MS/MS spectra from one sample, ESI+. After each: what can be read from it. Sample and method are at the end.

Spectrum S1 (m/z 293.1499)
large [over 25%]: 275.1395 [C15H19N2O3+ (loss of H2O)]; 293.1505 [C15H21N2O4+ (precursor)]
medium [5 to 25%]: 124.0759 [C7H10NO+]; 138.0915 [C8H12NO+]; 152.0708 [C8H10NO2+]; 229.1354; 231.1493 [C14H19N2O+ (loss of CH2O3)]; 233.1295 [C13H17N2O2+ (loss of C2H4O2)]; 261.1232 [C14H17N2O3+ (loss of CH4O)]; 276.1221
ID: Composition C15H21N2O4+; not identified further. Estimated probability 1.00. RT 3.1 min.

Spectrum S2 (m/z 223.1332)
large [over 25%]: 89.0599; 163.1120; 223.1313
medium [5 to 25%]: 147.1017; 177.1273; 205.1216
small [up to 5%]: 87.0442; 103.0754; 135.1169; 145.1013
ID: No annotation. RT 3.2 min.

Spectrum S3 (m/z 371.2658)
large [over 25%]: 210.1491 [C12H20NO2+]; 337.2126; 354.2391 [C18H32N3O4+ (loss of NH3)]
medium [5 to 25%]: 100.1121 [C6H14N+]; 128.0707 [C6H10NO2+]; 182.1541 [C11H20NO+]; 209.1651 [C12H21N2O+]; 227.1756 [C12H23N2O2+]; 244.2022 [C12H26N3O2+]; 371.2664 [C18H35N4O4+ (precursor)]
ID: Composition C18H35N4O4+; not identified further. Estimated probability 1.00. RT 3.2 min.

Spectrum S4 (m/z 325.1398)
large [over 25%]: 140.0707 [C7H10NO2+]; 183.0766 [C8H11N2O3+]; 251.1393 [C13H19N2O3+ (loss of C2H2O3)]; 266.1628; 310.1525
medium [5 to 25%]: 124.0758 [C7H10NO+]; 295.1291 [C14H19N2O5+ (loss of CH2O)]; 307.1286 [C15H19N2O5+ (loss of H2O)]; 307.1712; 325.1419 [C15H21N2O6+ (precursor)]
ID: Composition C15H21N2O6+; not identified further. Estimated probability 0.98. RT 3.3 min.

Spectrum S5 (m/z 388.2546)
large [over 25%]: 89.0598 [C4H9O2+ (*CCOCCO)]; 133.0860; 371.2279 [C16H35O9+ (loss of NH3)]
medium [5 to 25%]: 177.1123 [C8H17O4+ (*CCOCCOCCOCCO)]
small [up to 5%]: 87.0442 [C4H7O2+]; 283.1755; 327.2017
ID: [M+NH4]+ of C16H34O9: Octaethylene glycol, OCCOCCOCCOCCOCCOCCOCCOCCO. Class: Organooxygen compounds. Estimated probability 0.91. RT 3.4 min.
Possible structures for C16H34O9 [M+NH4]+ (probability): Octaethylene glycol, OCCOCCOCCOCCOCCOCCOCCOCCO: 91% | not listed: 9%

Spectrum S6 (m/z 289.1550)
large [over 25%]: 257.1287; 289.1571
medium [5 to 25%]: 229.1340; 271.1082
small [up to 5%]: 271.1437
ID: No annotation. RT 3.4 min.

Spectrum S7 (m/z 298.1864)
large [over 25%]: 87.0442 [C4H7O2+]; 113.0598 [C6H9O2+]
medium [5 to 25%]: 89.0598 [C4H9O2+]; 117.0548 [C5H9O3+]; 131.0705 [C6H11O3+]; 133.0860; 263.1503; 281.1559
small [up to 5%]: 175.0966
ID: C12H28NO7+; most likely C12H24O7 as [M+NH4]+. No structure assigned. Estimated probability 0.96. RT 3.4 min.
Possible structures for C12H24O7 [M+NH4]+ (probability): O=C(CCOCCOCCOCCO)OCCCO (in silico): 13% | not listed: 87%

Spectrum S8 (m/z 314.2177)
large [over 25%]: 89.0598 [C4H9O2+]; 103.0754 [C5H11O2+]; 133.0860; 147.1016 [C7H15O3+]; 297.1911 [C13H29O7+ (loss of NH3)]
medium [5 to 25%]: 177.1124; 279.1230
small [up to 5%]: 261.1124; 297.1348
ID: C13H32NO7+; most likely C13H28O7 as [M+NH4]+. No structure assigned. Estimated probability 0.98. RT 3.6 min.
Possible structures for C13H28O7 [M+NH4]+ (probability): hexaethylene glycol monomethyl ether, COCCOCCOCCOCCOCCOCCO: 46% | not listed: 54%

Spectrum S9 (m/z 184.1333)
large [over 25%]: 124.0759 [C7H10NO+ (loss of C3H8O)]; 152.0708; 156.1385 [C9H18NO+ (loss of CO)]; 184.1333 [C10H18NO2+ (precursor)]
medium [5 to 25%]: 110.0602 [C6H8NO+ (loss of C4H10O)]; 125.0599 [C7H9O2+ (loss of C3H9N)]; 138.0914 [C8H12NO+ (loss of C2H6O)]; 138.1279 [C9H16N+ (loss of CH2O2)]; 142.0864 [C7H12NO2+ (loss of C3H6)]; 166.1228 [C10H16NO+ (loss of H2O)]
ID: Composition C10H18NO2+; not identified further. Estimated probability 1.00. RT 3.6 min.

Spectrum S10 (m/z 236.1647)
large [over 25%]: 236.1647 [C14H22NO2+ (precursor)]
medium [5 to 25%]: 144.0374; 190.1224 [C12H16NO+ (loss of C2H6O)]; 218.1191; 218.1540 [C14H20NO+ (loss of H2O)]
small [up to 5%]: 114.0915 [C6H12NO+]; 119.0856 [C9H11+]; 143.0340; 176.1069 [C11H14NO+ (loss of C3H8O)]; 204.1021
ID: Composition C14H22NO2+; not identified further. Estimated probability 1.00. RT 3.6 min.

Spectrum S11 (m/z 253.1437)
large [over 25%]: 235.1321 [C14H19O3+ (loss of H2O)]; 253.1429 [C14H21O4+ (precursor)]
medium [5 to 25%]: 143.0341 [C6H7O4+]; 144.0374; 207.1373 [C13H19O2+ (loss of CH2O2)]; 236.1285
small [up to 5%]: 175.1122 [C12H15O+ (loss of C2H6O3)]; 189.1272 [C13H17O+ (loss of CH2O2 + H2O)]; 208.1335; 221.1294
ID: Composition C14H21O4+; not identified further. Estimated probability 0.96. RT 3.6 min.

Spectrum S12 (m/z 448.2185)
large [over 25%]: 97.0649 [C6H9O+]; 127.0755 [C7H11O2+]; 137.0599 [C8H9O2+]; 155.0704 [C8H11O3+]; 205.0862 [C12H13O3+]
medium [5 to 25%]: 177.0912 [C11H13O2+]; 187.0755 [C12H11O2+]; 223.0967 [C12H15O4+]; 359.1496 [C20H23O6+ (loss of H11NO4)]; 377.1599 [C20H25O7+ (loss of H9NO3)]
ID: C20H34NO10+; most likely C20H30O10 as [M+NH4]+. No structure assigned. Estimated probability 0.97. RT 3.7 min.

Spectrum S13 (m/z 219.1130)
large [over 25%]: 159.0918 [C10H11N2+ (loss of C2H4O2)]; 160.0758 [C10H10NO+ (loss of C2H5NO)]; 177.1023 [C10H13N2O+ (loss of C2H2O)]
medium [5 to 25%]: 132.0808 [C9H10N+ (loss of C3H5NO2)]; 134.0964; 201.1023 [C12H13N2O+ (loss of H2O)]; 219.1133 [C12H15N2O2+ (precursor)]
ID: Level 3: related to the [M+H]+ ion of C5:0 Serotonin, CCCCC(=O)NCCc1c[nH]c2ccc(O)cc12, with -C3H6 (-42.0470 Da). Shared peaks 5, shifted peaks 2. Ion C12H15N2O2+, neutral C12H14N2O2. The link is tentative. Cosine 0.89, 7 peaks. RT 3.7 min.

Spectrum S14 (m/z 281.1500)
large [over 25%]: 81.0701 [C6H9+]; 84.0810 [C5H10N+]; 103.0391 [C4H7O3+]; 263.1337; 264.1226 [C14H18NO4+ (loss of NH3)]; 281.1487 [C14H21N2O4+ (precursor)]
medium [5 to 25%]: 117.0547 [C5H9O3+]; 124.0759 [C7H10NO+]; 147.1169 [C11H15+]; 236.1282 [C13H18NO3+ (loss of CH3NO)]
ID: Ion formula probably C14H21N2O4+. Estimated probability 0.68. RT 3.8 min.

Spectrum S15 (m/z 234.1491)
large [over 25%]: 160.1123 [C11H14N+ (loss of C3H6O2)]; 234.1492 [C14H20NO2+ (precursor)]
medium [5 to 25%]: 117.0700 [C9H9+]; 174.1278 [C12H16N+ (loss of C2H4O2)]
small [up to 5%]: 143.0856; 216.1381; 217.1076
ID: Composition C14H20NO2+; not identified further. Estimated probability 1.00. RT 3.8 min.

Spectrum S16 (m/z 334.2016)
large [over 25%]: 334.2014 [C19H28NO4+ (precursor)]
medium [5 to 25%]: 215.1281 [C11H19O4+]; 316.1916 [C19H26NO3+ (loss of H2O)]
small [up to 5%]: 124.1120 [C8H14N+]; 186.1046 [C13H14O+•]; 221.0922; 272.2011 [C18H26NO+ (loss of CH2O3)]; 289.1545; 316.1584; 317.1491
ID: C19H28NO4+; most likely C19H27NO4 as [M+H]+. No structure assigned. Estimated probability 0.78. RT 3.8 min.

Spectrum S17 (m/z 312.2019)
large [over 25%]: 87.0442 [C4H7O2+]
medium [5 to 25%]: 89.0598 [C4H9O2+]; 103.0391 [C4H7O3+]; 131.0705 [C6H11O3+]; 133.0861; 175.0969; 259.1312; 277.1417; 295.1171; 295.1530
ID: C13H30NO7+; most likely C13H26O7 as [M+NH4]+. No structure assigned. Estimated probability 0.96. RT 3.9 min.

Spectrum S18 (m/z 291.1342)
large [over 25%]: 124.0758 [C7H10NO+]; 245.1288 [C14H17N2O2+ (loss of CH2O2)]; 273.1236 [C15H17N2O3+ (loss of H2O)]; 291.1345 [C15H19N2O4+ (precursor)]
medium [5 to 25%]: 228.1021 [C14H14NO2+ (loss of CH5NO2)]; 246.1122 [C14H16NO3+ (loss of CH3NO)]; 247.1443 [C14H19N2O2+ (loss of CO2)]; 259.1081 [C14H15N2O3+ (loss of CH4O)]; 273.1581; 274.1073 [C15H16NO4+ (loss of NH3)]
ID: Composition C15H19N2O4+; not identified further. Estimated probability 1.00. RT 3.9 min.

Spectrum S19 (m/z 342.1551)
large [over 25%]: 80.0497 [C5H6N+]; 87.0442 [C4H7O2+]; 98.0601 [C5H8NO+]; 282.1337 [C14H20NO5+ (loss of C2H4O2)]
medium [5 to 25%]: 118.0651 [C8H8N+]; 125.0598 [C7H9O2+]; 158.0821 [C7H12NO3+]; 160.0759 [C10H10NO+]; 184.0605 [C8H10NO4+]; 210.1125 [C11H16NO3+]
ID: Composition C16H24NO7+; not identified further. Estimated probability 0.99. RT 3.9 min.

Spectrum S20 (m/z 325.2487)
large [over 25%]: 114.0915 [C6H12NO+]; 131.1180 [C6H15N2O+]; 257.1860 [C13H25N2O3+ (loss of C5H8)]; 325.2487 [C18H33N2O3+ (precursor)]
medium [5 to 25%]: 84.0810 [C5H10N+]; 85.0650 [C5H9O+]; 127.0755 [C7H11O2+]; 143.1180 [C7H15N2O+]; 199.1806 [C11H23N2O+]; 308.1506
ID: Composition C18H33N2O3+; not identified further. Estimated probability 1.00. RT 3.9 min.

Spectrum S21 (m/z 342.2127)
large [over 25%]: 87.0442 [C4H7O2+]; 89.0598 [C4H9O2+]; 103.0390 [C4H7O3+]; 133.0860
medium [5 to 25%]: 250.1300; 307.1190; 324.1666; 325.1279; 325.1911; 342.2082
ID: C14H32NO8+; most likely C14H28O8 as [M+NH4]+. No structure assigned. Estimated probability 0.96. RT 4.0 min.

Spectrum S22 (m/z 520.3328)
large [over 25%]: 89.0598 [C4H9O2+ (*CCOCCO)]; 133.0860
medium [5 to 25%]: 87.0442 [C4H7O2+]; 177.1123 [C8H17O4+ (*CCOCCOCCOCCO)]; 503.3070 [C22H47O12+ (loss of NH3)]
small [up to 5%]: 131.0704 [C6H11O3+]; 221.1385 [C10H21O5+ (*CCOCCOCCOCCOCCO)]
ID: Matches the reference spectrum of undecaethylene glycol. Formula C22H46O12, ion [M+NH4]+, structure OCCOCCOCCOCCOCCOCCOCCOCCOCCOCCOCCO. (Organic oxygen compounds / Organooxygen compounds). RT 4.0 min.

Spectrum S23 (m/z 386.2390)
large [over 25%]: 113.0597 [C6H9O2+]
medium [5 to 25%]: 87.0442 [C4H7O2+]; 89.0598 [C4H9O2+]; 131.0703 [C6H11O3+]; 133.0860
small [up to 5%]: 117.0546 [C5H9O3+]; 333.1337; 351.1443
ID: C16H36NO9+; most likely C16H32O9 as [M+NH4]+. No structure assigned. Estimated probability 0.95. RT 4.0 min.

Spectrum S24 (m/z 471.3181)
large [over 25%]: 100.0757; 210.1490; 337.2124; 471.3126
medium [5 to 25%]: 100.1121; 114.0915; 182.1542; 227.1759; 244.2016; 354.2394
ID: No confident match or formula. RT 4.0 min.

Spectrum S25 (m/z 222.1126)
large [over 25%]: 194.1176 [C11H16NO2+ (loss of CO)]; 222.1125 [C12H16NO3+ (precursor)]
medium [5 to 25%]: 176.1068 [C11H14NO+ (loss of CH2O2)]; 177.0909 [C11H13O2+ (loss of CH3NO)]; 204.1013 [C12H14NO2+ (loss of H2O)]; 205.0852 [C12H13O3+ (loss of NH3)]
small [up to 5%]: 178.0861 [C10H12NO2+ (loss of C2H4O)]; 196.0968 [C10H14NO3+ (loss of C2H2)]; 204.1381; 207.1118
ID: Composition C12H16NO3+; not identified further. Estimated probability 1.00. RT 4.0 min.

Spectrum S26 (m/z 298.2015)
large [over 25%]: 85.0650 [C5H9O+]; 87.0442 [C4H7O2+]; 89.0598; 104.0706 [C4H10NO2+]; 127.0754 [C7H11O2+]; 230.1388 [C11H20NO4+ (loss of C5H8)]; 263.1303; 281.1418; 298.2021 [C16H28NO4+ (precursor)]
medium [5 to 25%]: 109.0648 [C7H9O+]
ID: Composition C16H28NO4+; not identified further. Estimated probability 0.99. RT 4.0 min.

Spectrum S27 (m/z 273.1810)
large [over 25%]: 96.0808 [C6H10N+]; 114.0915 [C6H12NO+]; 129.0910 [C7H13O2+]; 206.1177 [C12H16NO2+ (loss of CH9NO2)]; 224.1283 [C12H18NO3+ (loss of CH7NO)]; 228.1596 [C12H22NO3+ (loss of CH3NO)]; 256.1544 [C13H22NO4+ (loss of NH3)]
medium [5 to 25%]: 128.0707 [C6H10NO2+]; 178.1227 [C11H16NO+ (loss of C2H9NO3)]; 213.1599 [C11H21N2O2+ (loss of C2H4O2)]
ID: Composition C13H25N2O4+; not identified further. Class: Fatty Acyls. Estimated probability 1.00. RT 4.0 min.

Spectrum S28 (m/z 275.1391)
large [over 25%]: 257.1290 [C15H17N2O2+ (loss of H2O)]; 275.1390 [C15H19N2O3+ (precursor)]
medium [5 to 25%]: 122.0601 [C7H8NO+]; 212.1072 [C14H14NO+ (loss of CH5NO2)]; 228.0887 [C13H12N2O2+•]; 229.0979 [C13H13N2O2+ (loss of C2H6O)]; 229.1344 [C14H17N2O+ (loss of CH2O2)]; 230.1176 [C14H16NO2+ (loss of CH3NO)]; 231.1133 [C13H15N2O2+ (loss of C2H4O)]; 242.1051 [C14H14N2O2+•]
ID: Composition C15H19N2O3+; not identified further. Estimated probability 0.99. RT 4.1 min.

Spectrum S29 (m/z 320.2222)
large [over 25%]: 320.2221 [C19H30NO3+ (precursor)]
medium [5 to 25%]: 110.0965 [C7H12N+]; 260.2010 [C17H26NO+ (loss of C2H4O2)]; 278.2117 [C17H28NO2+ (loss of C2H2O)]
small [up to 5%]: 81.0701 [C6H9+]; 93.0700 [C7H9+]; 107.0856 [C8H11+]; 242.1903 [C17H24N+ (loss of C2H6O3)]; 275.1392; 302.2118 [C19H28NO2+ (loss of H2O)]
ID: Composition C19H30NO3+; not identified further. Estimated probability 1.00. RT 4.2 min.

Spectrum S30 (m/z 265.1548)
large [over 25%]: 147.1169 [C11H15+]; 149.1326 [C11H17+]; 248.1283 [C14H18NO3+ (loss of NH3)]; 265.1548 [C14H21N2O3+ (precursor)]
medium [5 to 25%]: 87.0442 [C4H7O2+]; 192.1383 [C12H18NO+ (loss of C2H3NO2)]; 203.1064 [C13H15O2+ (loss of CH6N2O)]; 220.1335 [C13H18NO2+ (loss of CH3NO)]; 233.1288 [C13H17N2O2+ (loss of CH4O)]; 247.1436 [C14H19N2O2+ (loss of H2O)]
ID: Composition C14H21N2O3+; not identified further. Estimated probability 0.99. RT 4.2 min.

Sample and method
Source given for the study: Ocean Environmental Samples
Mass spectrometer: Q Exactive
Method: Q Exactive
Title: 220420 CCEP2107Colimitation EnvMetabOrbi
Tags: Ocean
